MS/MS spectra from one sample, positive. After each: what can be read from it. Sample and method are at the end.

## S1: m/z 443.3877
443.3876 ... 999 "C30H51O2+ (precursor)"
441.1284 ... 124
425.3731 ... 97 "C30H49O+"
347.3094 ... 99
333.2748 ... 96 "C22H37O2+"
243.2088 ... 87 "C18H27+"
237.1118 ... 164
231.2118 ... 144
211.1667 ... 89
205.1940 ... 609 "C15H25+"
197.1552 ... 96
195.1451 ... 87
191.1781 ... 206 "C14H23+"
181.1255 ... 292
177.1655 ... 97
175.1428 ... 89
163.1462 ... 125 "C12H19+"
161.1337 ... 119
149.1299 ... 160
138.0619 ... 96
137.1326 ... 268 "C10H17+"
135.1186 ... 157
133.0984 ... 112
123.1154 ... 165 "C9H15+"
121.1011 ... 87 "C9H13+"
111.1164 ... 109 "C8H15+"
109.1013 ... 226 "C8H13+"
95.0852 ... 317 "C7H11+"
Interpretation: The ion is C30H51O2+. Class: Prenol lipids. Estimated probability 1.00. RT = 11.1 min

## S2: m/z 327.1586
327.1591 ... 999 "C20H23O4+ (precursor)"
311.1278 ... 23 "C19H19O4+"
298.1135 ... 41
297.1112 ... 202 "C18H17O4+"
286.1155 ... 20
285.1102 ... 182 "C17H17O4+"
272.1001 ... 57
271.0956 ... 229 "C16H15O4+"
270.0891 ... 23
259.0966 ... 56 "C15H15O4+"
256.0685 ... 27
255.0651 ... 78 "C15H11O4+"
254.0922 ... 39 "C16H14O3+•"
253.0843 ... 36 "C16H13O3+"
243.0714 ... 23
241.0478 ... 99 "C14H9O4+"
239.0698 ... 202 "C15H11O3+"
229.0453 ... 28
227.0704 ... 71 "C14H11O3+"
225.0538 ... 19 "C14H9O3+"
217.0471 ... 39 "C12H9O4+"
214.0588 ... 20
213.0558 ... 60
211.0764 ... 58
210.0679 ... 21
203.0319 ... 30 "C11H7O4+"
183.0796 ... 51 "C13H11O+"
155.0884 ... 22
Interpretation: The ion is C20H23O4+. Estimated probability 1.00. RT = 11.9 min

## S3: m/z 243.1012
243.1016 ... 836 "C15H15O3+ (precursor)"
232.8748 ... 75
229.9047 ... 107
228.0867 ... 73
228.0428 ... 100
220.0434 ... 73
203.0486 ... 73
200.0927 ... 78
200.0619 ... 97
199.0370 ... 105 "C12H7O3+"
197.0575 ... 83 "C13H9O2+"
194.8782 ... 90
192.8767 ... 95
189.0535 ... 999 "C11H9O3+"
187.0418 ... 83
183.0837 ... 78
177.0544 ... 185 "C10H9O3+"
173.0588 ... 182 "C11H9O2+"
162.9037 ... 73
159.0445 ... 297
154.0773 ... 80
153.8229 ... 80
147.0425 ... 151 "C9H7O2+"
145.0623 ... 78
145.0397 ... 73
132.0514 ... 148
131.0487 ... 455 "C9H7O+"
129.0689 ... 90 "C10H9+"
Interpretation: The ion is C15H15O3+. Estimated probability 0.99. RT = 12.1 min

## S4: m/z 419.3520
419.3528 ... 999 "C27H47O3+ (precursor)"
154.0571 ... 72
153.0543 ... 799 "C8H9O3+"
141.0537 ... 53 "C7H9O3+"
125.0590 ... 67 "C7H9O2+"
Interpretation: C27H47O3+; most likely C27H46O3 as [M+H]+. No structure assigned. Estimated probability 0.91. RT = 12.2 min.
Possible structures for C27H46O3 [M+H]+ (probability): CCCCCCCCCCCCCCCCCCCCC1=CC(=O)C=C(OC)C1=O (in silico), p=0.08; COc1c(O)cc(O)cc1CCC(C)CCCC(C)CCCC(C)CCC=C(C)C, p=0.04; not listed, p=0.88

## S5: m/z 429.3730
429.3733 ... 999 "C29H49O2+ (precursor)"
427.2259 ... 27
427.1953 ... 28
411.3563 ... 37
303.2315 ... 29
289.2169 ... 40
261.1845 ... 24
233.1541 ... 35
219.1380 ... 68 "C14H19O2+"
215.1449 ... 31
205.1231 ... 179
201.1265 ... 29
191.1056 ... 109 "C12H15O2+"
178.1295 ... 27
177.1245 ... 25
177.0898 ... 176 "C11H13O2+"
175.1126 ... 66
166.0921 ... 103
165.0909 ... 892 "C10H13O2+"
163.1096 ... 124
161.0571 ... 28
159.1151 ... 32
149.0954 ... 51 "C10H13O+"
139.0730 ... 24
137.0947 ... 64 "C9H13O+"
135.0798 ... 38 "C9H11O+"
123.0776 ... 24
119.0847 ... 29
Interpretation: The ion is C29H49O2+. Class: Prenol lipids. Estimated probability 0.99. RT = 12.4 min.
Possible structures (probability): Cc1c(C)c2c(c(C)c1O)C=CC(C)(CCCC(C)CCCC(C)CCCC(C)C)O2 as [M+H]+, p=0.12; Tocopherylquinone, CC1=C(C)C(=O)C(CCC(C)(O)CCCC(C)CCCC(C)CCCC(C)C)=C(C)C1=O as [M+H-H2O]+, p=0.09; Cc1c(C)c2c(c(C)c1O)CCC(C)(CCCC(C)CCCC(C)CCCC(C)(C)O)O2 as [M+H-H2O]+, p=0.04; 13-hydroxy-alpha-tocopherol, Cc1c(C)c2c(c(C)c1O)CCC(C)(CCCC(C)CCCC(C)CCCC(C)CO)O2 as [M+H-H2O]+, p=0.03; not listed, p=0.72

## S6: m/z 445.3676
445.3676 ... 999 "C29H49O3+ (precursor)"
443.3750 ... 65
428.3611 ... 62
427.3545 ... 116 "C29H47O2+"
417.3754 ... 120
308.3024 ... 156
307.2989 ... 552 "C21H39O+"
290.2943 ... 104
289.2885 ... 299 "C21H37+"
231.1376 ... 81 "C15H19O2+"
217.1222 ... 116 "C14H17O2+"
193.0864 ... 216
177.1634 ... 66 "C13H21+"
165.0907 ... 91 "C10H13O2+"
165.0555 ... 69
163.1463 ... 158 "C12H19+"
149.1318 ... 158 "C11H17+"
139.0749 ... 839 "C8H11O2+"
135.1167 ... 107 "C10H15+"
125.1326 ... 110 "C9H17+"
121.1010 ... 101 "C9H13+"
111.1165 ... 145 "C8H15+"
109.0997 ... 70 "C8H13+"
99.1167 ... 77 "C7H15+"
97.1013 ... 183 "C7H13+"
95.0850 ... 99 "C7H11+"
83.0853 ... 272 "C6H11+"
81.0685 ... 144 "C6H9+"
Interpretation: The ion is C29H49O3+. Estimated probability 0.94. RT = 11.9 min

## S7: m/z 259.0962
259.0964 ... 999 "C15H15O4+ (precursor)"
245.0815 ... 11
244.0734 ... 31
243.0641 ... 38 "C14H11O4+"
231.0613 ... 13
230.0544 ... 13
229.0848 ... 7 "C14H13O3+"
229.0494 ... 167 "C13H9O4+"
228.0765 ... 11
227.0697 ... 66 "C14H11O3+"
217.0854 ... 23 "C13H13O3+"
217.0514 ... 26
214.0528 ... 8
213.0517 ... 11
205.0487 ... 54 "C11H9O4+"
203.0669 ... 10
203.0312 ... 9
202.0858 ... 8
202.0596 ... 9
202.0253 ... 11
201.0542 ... 21 "C12H9O3+"
199.0771 ... 11
198.0662 ... 7
189.0546 ... 46 "C11H9O3+"
185.0618 ... 6
177.0553 ... 9
173.0601 ... 10
161.0592 ... 10 "C10H9O2+"
Interpretation: The ion is C15H15O4+. Estimated probability 1.00. RT = 11.3 min

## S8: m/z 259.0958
259.0960 ... 999 "C15H15O4+ (precursor)"
244.0739 ... 49
243.0636 ... 54 "C14H11O4+"
231.0640 ... 15 "C13H11O4+"
230.0519 ... 33
229.0488 ... 229 "C13H9O4+"
228.0730 ... 16
227.0694 ... 71 "C14H11O3+"
226.0598 ... 9
218.0555 ... 9
217.0876 ... 22
217.0495 ... 42 "C12H9O4+"
216.0350 ... 9
215.0676 ... 12
215.0306 ... 21
213.0548 ... 27 "C13H9O3+"
205.0481 ... 57 "C11H9O4+"
203.0322 ... 16 "C11H7O4+"
202.0268 ... 17
201.0538 ... 45 "C12H9O3+"
199.0791 ... 13
191.0344 ... 9
189.0531 ... 39 "C11H9O3+"
187.0344 ... 9
177.0533 ... 19 "C10H9O3+"
173.0591 ... 11 "C11H9O2+"
161.0586 ... 17 "C10H9O2+"
145.0616 ... 9
Interpretation: The ion is C15H15O4+. Class: Coumarins and derivatives. Estimated probability 1.00. RT = 11.8 min

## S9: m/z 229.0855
229.0852 ... 999 "C14H13O3+ (precursor)"
214.0607 ... 36 "C13H10O3+•"
213.0548 ... 68 "C13H9O3+"
211.0746 ... 23 "C14H11O2+"
210.9954 ... 10
201.0869 ... 26
200.0427 ... 11
188.0825 ... 10
188.0433 ... 12
187.0742 ... 26 "C12H11O2+"
187.0371 ... 55 "C11H7O3+"
186.0683 ... 19
185.0588 ... 33 "C12H9O2+"
183.0775 ... 13
176.0397 ... 16
175.0374 ... 155 "C10H7O3+"
173.0958 ... 13 "C12H13O+"
173.0596 ... 29 "C11H9O2+"
172.0507 ... 13
171.0422 ... 10 "C11H7O2+"
168.0625 ... 12
160.0494 ... 15
159.0429 ... 43 "C10H7O2+"
155.0835 ... 19
147.0446 ... 17
145.0645 ... 26 "C10H9O+"
131.0486 ... 11 "C9H7O+"
129.0710 ... 19
Interpretation: The ion is C14H13O3+. Estimated probability 1.00. RT = 11.5 min

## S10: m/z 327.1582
327.1599 ... 999 "C20H23O4+ (precursor)"
299.1177 ... 34
298.1176 ... 72 "C18H18O4+•"
297.1096 ... 328 "C18H17O4+"
285.1092 ... 275 "C17H17O4+"
281.1129 ... 36
273.1032 ... 36
272.1025 ... 44
271.0968 ... 353 "C16H15O4+"
265.0906 ... 40
259.0966 ... 90 "C15H15O4+"
255.0653 ... 108 "C15H11O4+"
253.0847 ... 170 "C16H13O3+"
243.0644 ... 62 "C14H11O4+"
241.0903 ... 34
241.0466 ... 136
240.0738 ... 82
239.0689 ... 414 "C15H11O3+"
229.0497 ... 53 "C13H9O4+"
227.0696 ... 62 "C14H11O3+"
225.0888 ... 63 "C15H13O2+"
217.0495 ... 59 "C12H9O4+"
213.0532 ... 142 "C13H9O3+"
211.0752 ... 68 "C14H11O2+"
203.0315 ... 48 "C11H7O4+"
197.0983 ... 42
185.0581 ... 63 "C12H9O2+"
183.0795 ... 58 "C13H11O+"
Interpretation: C20H23O4+; most likely C20H22O4 as [M+H]+. No structure assigned. Estimated probability 0.98. RT = 11.9 min.
Possible structures for C20H22O4 [M+H]+ (probability): Dentatin, C=CC(C)(C)c1c2c(c(OC)c3ccc(=O)oc13)C=CC(C)(C)O2, p=0.29; C=CC(C)(C)c1c(OC)c2c(c3ccc(=O)oc13)OC(C)(C)C=C2, p=0.17; not listed, p=0.54

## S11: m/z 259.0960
259.0960 ... 999 "C15H15O4+ (precursor)"
244.0717 ... 63 "C14H12O4+•"
243.0637 ... 48 "C14H11O4+"
231.1027 ... 24
231.0627 ... 19 "C13H11O4+"
230.0532 ... 42
229.0821 ... 14
229.0488 ... 338 "C13H9O4+"
228.0729 ... 22
227.0686 ... 126 "C14H11O3+"
226.0608 ... 15
217.0482 ... 95 "C12H9O4+"
215.0698 ... 18 "C13H11O3+"
213.0531 ... 38 "C13H9O3+"
205.0490 ... 108 "C11H9O4+"
203.0689 ... 14 "C12H11O3+"
203.0338 ... 24 "C11H7O4+"
202.0257 ... 35 "C11H6O4+•"
201.0533 ... 55 "C12H9O3+"
200.0376 ... 14
197.1041 ... 18
193.0503 ... 13
189.0529 ... 76 "C11H9O3+"
177.0531 ... 35 "C10H9O3+"
173.0567 ... 15
157.0666 ... 14
149.0595 ... 18 "C9H9O2+"
145.0625 ... 13
Interpretation: The ion is C15H15O4+. Class: Coumarins and derivatives. Estimated probability 1.00. RT = 11.9 min

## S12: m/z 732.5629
730.5432 ... 26
729.5402 ... 47
728.9966 ... 42
573.5146 ... 35
572.5154 ... 115
571.5150 ... 522
570.5099 ... 999 "C34H68NO5+"
554.5047 ... 22
553.5003 ... 101
552.5000 ... 353
535.4933 ... 27
534.4911 ... 87
516.4752 ... 21
298.2757 ... 51
281.2643 ... 39
280.2640 ... 144
272.2635 ... 33
263.2436 ... 59
262.2513 ... 212 "C18H32N+"
250.2512 ... 27
245.2242 ... 22
147.1170 ... 21
137.1311 ... 23
123.1183 ... 32
121.1026 ... 23
109.1010 ... 43 "C8H13+"
Interpretation: C40H78NO10+; most likely C40H77NO10 as [M+H]+. No structure assigned. Class: Sphingolipids. Estimated probability 0.95. RT = 11.0 min

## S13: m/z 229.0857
229.0860 ... 999 "C14H13O3+ (precursor)"
214.0600 ... 98 "C13H10O3+•"
213.0527 ... 126 "C13H9O3+"
211.0754 ... 20 "C14H11O2+"
202.0534 ... 14
201.0936 ... 16
201.0504 ... 23
200.0415 ... 15
197.0595 ... 14 "C13H9O2+"
188.0758 ... 10
188.0430 ... 19
187.0747 ... 22 "C12H11O2+"
187.0382 ... 85 "C11H7O3+"
186.0658 ... 22 "C12H10O2+•"
184.0516 ... 11
175.0379 ... 200 "C10H7O3+"
173.0968 ... 12
173.0635 ... 20
171.0462 ... 21
169.0662 ... 13
159.0436 ... 71 "C10H7O2+"
158.0722 ... 23 "C11H10O+•"
155.0853 ... 28 "C12H11+"
147.0423 ... 17 "C9H7O2+"
145.0639 ... 14 "C10H9O+"
142.0775 ... 15
131.0504 ... 28
115.0529 ... 23 "C9H7+"
Interpretation: The ion is C14H13O3+. Estimated probability 1.00. RT = 10.9 min

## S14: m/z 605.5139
605.5139 ... 368 "C38H69O5+ (precursor)"
603.5290 ... 53
603.4998 ... 73
588.5063 ... 204
587.5056 ... 512
349.1388 ... 75
345.2371 ... 88
336.2620 ... 201
335.2586 ... 841
329.3018 ... 43 "C20H41O3+"
328.2934 ... 210
327.2898 ... 999 "C20H39O3+"
317.2465 ... 50 "C21H33O2+"
262.2223 ... 86
261.2213 ... 508 "C18H29O+"
253.2537 ... 49
243.2086 ... 153 "C18H27+"
187.1486 ... 36
173.1317 ... 40 "C13H17+"
149.1326 ... 80 "C11H17+"
147.1152 ... 65 "C11H15+"
145.1020 ... 37
137.1314 ... 61 "C10H17+"
123.1166 ... 47 "C9H15+"
109.0984 ... 111
107.0859 ... 35
95.0843 ... 112 "C7H11+"
81.0698 ... 43 "C6H9+"
Interpretation: C38H69O5+; most likely C38H68O5 as [M+H]+. No structure assigned. Class: Glycerolipids. Estimated probability 0.98. RT = 12.3 min

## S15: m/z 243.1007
243.1000 ... 759 "C15H15O3+ (precursor)"
228.0337 ... 108
227.0708 ... 91
220.8741 ... 86
216.8951 ... 86
216.0405 ... 100
214.0451 ... 106
203.0671 ... 103
201.0525 ... 151 "C12H9O3+"
200.0801 ... 91
200.0477 ... 194
199.0305 ... 97
198.1181 ... 146
192.8718 ... 83
190.0655 ... 134
189.0542 ... 999 "C11H9O3+"
188.1161 ... 86
188.0397 ... 185
187.0799 ... 211
184.0556 ... 100
183.0752 ... 97
176.0395 ... 100
174.0656 ... 106 "C11H10O2+•"
172.0244 ... 80
168.0511 ... 80
159.0448 ... 80
144.0840 ... 86
131.0481 ... 488 "C9H7O+"
Interpretation: The ion is C15H15O3+. Estimated probability 0.99. RT = 11.6 min

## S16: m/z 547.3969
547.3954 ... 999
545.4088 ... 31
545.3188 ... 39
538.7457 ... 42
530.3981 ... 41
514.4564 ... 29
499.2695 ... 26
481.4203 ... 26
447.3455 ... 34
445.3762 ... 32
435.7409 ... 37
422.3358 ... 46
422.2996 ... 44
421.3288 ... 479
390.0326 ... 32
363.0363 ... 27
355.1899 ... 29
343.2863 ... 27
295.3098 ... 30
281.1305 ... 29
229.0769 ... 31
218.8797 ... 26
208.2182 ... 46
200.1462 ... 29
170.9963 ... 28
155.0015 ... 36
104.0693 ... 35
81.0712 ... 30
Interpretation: Not annotated. RT = 11.2 min

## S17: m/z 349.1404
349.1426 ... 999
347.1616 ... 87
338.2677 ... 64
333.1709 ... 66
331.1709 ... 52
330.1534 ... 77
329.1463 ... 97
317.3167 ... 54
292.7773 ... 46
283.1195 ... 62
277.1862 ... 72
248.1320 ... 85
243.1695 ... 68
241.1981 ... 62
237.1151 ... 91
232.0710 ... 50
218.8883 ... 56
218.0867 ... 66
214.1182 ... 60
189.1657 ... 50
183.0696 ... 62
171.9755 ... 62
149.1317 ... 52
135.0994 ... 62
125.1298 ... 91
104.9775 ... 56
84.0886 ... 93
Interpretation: Unassigned. RT = 11.7 min

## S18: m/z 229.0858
229.0859 ... 999 "C14H13O3+ (precursor)"
215.0641 ... 18
214.0608 ... 39
213.0561 ... 79
211.0777 ... 12
201.0542 ... 16 "C12H9O3+"
200.0444 ... 6
199.0767 ... 5
199.0354 ... 5
190.0688 ... 7
189.0608 ... 9
187.0736 ... 24 "C12H11O2+"
187.0382 ... 35 "C11H7O3+"
185.0595 ... 13 "C12H9O2+"
183.0792 ... 5 "C13H11O+"
177.0542 ... 6 "C10H9O3+"
176.0444 ... 5
175.0386 ... 110 "C10H7O3+"
173.0593 ... 12 "C11H9O2+"
170.0714 ... 10
160.0484 ... 7
159.0417 ... 18
158.0694 ... 12
155.0599 ... 5
147.0413 ... 12
131.0469 ... 17
117.0707 ... 5
Interpretation: C14H13O3+; most likely C14H12O3 as [M+H]+. No structure assigned. Estimated probability 0.95. RT = 10.9 min.
Possible structures for C14H12O3 [M+H]+ (probability): Seselin, CC1(C)C=Cc2c(ccc3ccc(=O)oc23)O1, p=0.19; Xanthyletin, CC1(C)C=Cc2cc3ccc(=O)oc3cc2O1, p=0.11; not listed, p=0.70

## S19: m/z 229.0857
229.0859 ... 999 "C14H13O3+ (precursor)"
215.0667 ... 19
214.0603 ... 84 "C13H10O3+•"
213.0549 ... 139 "C13H9O3+"
211.0798 ... 16
201.0903 ... 16 "C13H13O2+"
201.0513 ... 38
199.0405 ... 12
197.0572 ... 10
187.0766 ... 20
187.0387 ... 54 "C11H7O3+"
186.0678 ... 25
185.0607 ... 17
183.0782 ... 26
176.0425 ... 30
175.0379 ... 100 "C10H7O3+"
174.0963 ... 11
173.0974 ... 15
173.0557 ... 29
172.0506 ... 10
169.0649 ... 16 "C12H9O+"
159.0783 ... 10
159.0443 ... 37
155.0827 ... 16
147.0439 ... 40 "C9H7O2+"
143.0846 ... 13 "C11H11+"
131.0512 ... 20
128.0599 ... 12
Interpretation: C14H13O3+; most likely C14H12O3 as [M+H]+. No structure assigned. Estimated probability 0.95. RT = 11.5 min.
Possible structures for C14H12O3 [M+H]+ (probability): Seselin, CC1(C)C=Cc2c(ccc3ccc(=O)oc23)O1, p=0.19; Xanthyletin, CC1(C)C=Cc2cc3ccc(=O)oc3cc2O1, p=0.11; not listed, p=0.70

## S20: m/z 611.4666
611.4630 ... 999 "C39H63O5+ (precursor)"
337.2748 ... 66
335.2578 ... 236 "C21H35O3+"
333.2401 ... 163 "C21H33O3+"
261.2174 ... 102
260.2099 ... 57
259.2078 ... 220
241.1933 ... 143 "C18H25+"
199.1474 ... 57 "C15H19+"
195.1134 ... 70
185.1306 ... 84 "C14H17+"
173.1319 ... 125 "C13H17+"
171.1149 ... 74 "C13H15+"
161.1318 ... 96 "C12H17+"
159.1148 ... 137
157.0986 ... 140
147.1162 ... 85 "C11H15+"
145.1002 ... 114 "C11H13+"
135.1172 ... 102
133.0994 ... 68 "C10H13+"
131.0853 ... 75 "C10H11+"
129.0690 ... 90 "C10H9+"
123.1181 ... 57
121.1029 ... 147
119.0843 ... 119 "C9H11+"
109.0999 ... 60 "C8H13+"
95.0821 ... 59
93.0701 ... 108 "C7H9+"
Interpretation: The ion is C39H63O5+. Estimated probability 0.99. RT = 11.6 min

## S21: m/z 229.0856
229.0862 ... 999 "C14H13O3+ (precursor)"
215.0658 ... 12
214.0618 ... 78 "C13H10O3+•"
213.0536 ... 71 "C13H9O3+"
211.0741 ... 12 "C14H11O2+"
201.0912 ... 27 "C13H13O2+"
201.0526 ... 14 "C12H9O3+"
199.0360 ... 15
197.0587 ... 11 "C13H9O2+"
189.0584 ... 10
188.0407 ... 18
187.0396 ... 39
185.0620 ... 13
176.0440 ... 17
175.0379 ... 111 "C10H7O3+"
173.0625 ... 23
172.0490 ... 11
171.0428 ... 40 "C11H7O2+"
169.0639 ... 12 "C12H9O+"
165.0674 ... 11
159.0456 ... 21
158.0723 ... 14 "C11H10O+•"
155.0859 ... 19
147.0418 ... 24
142.0781 ... 13
131.0494 ... 42 "C9H7O+"
128.0610 ... 14 "C10H8+•"
115.0522 ... 9
Interpretation: The ion is C14H13O3+. Estimated probability 1.00. RT = 11.5 min

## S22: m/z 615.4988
615.4984 ... 999 "C39H67O5+ (precursor)"
598.4883 ... 103
597.4888 ... 171
523.4550 ... 32
338.2762 ... 87
337.2737 ... 184 "C21H37O3+"
336.2634 ... 41
335.2580 ... 145 "C21H35O3+"
333.2425 ... 37 "C21H33O3+"
262.2233 ... 41
261.2227 ... 97
259.2038 ... 32 "C18H27O+"
175.1459 ... 47
173.1340 ... 36
161.1302 ... 48
149.1317 ... 58 "C11H17+"
147.1159 ... 46 "C11H15+"
135.1158 ... 58 "C10H15+"
133.0996 ... 63 "C10H13+"
131.0849 ... 58 "C10H11+"
123.1160 ... 64 "C9H15+"
121.0993 ... 66
119.0840 ... 74 "C9H11+"
109.1009 ... 64 "C8H13+"
105.0689 ... 42 "C8H9+"
95.0852 ... 70 "C7H11+"
93.0706 ... 55
81.0694 ... 50 "C6H9+"
Interpretation: Tentative composition C39H67O5+. RT = 12.4 min

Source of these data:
Source: Citrus sinensis
Instrument: maXis 4G
Preparation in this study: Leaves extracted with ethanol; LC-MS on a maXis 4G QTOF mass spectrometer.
Sample: material: leaf; method: maXis 4G LC-MS; extract: ethanol
Data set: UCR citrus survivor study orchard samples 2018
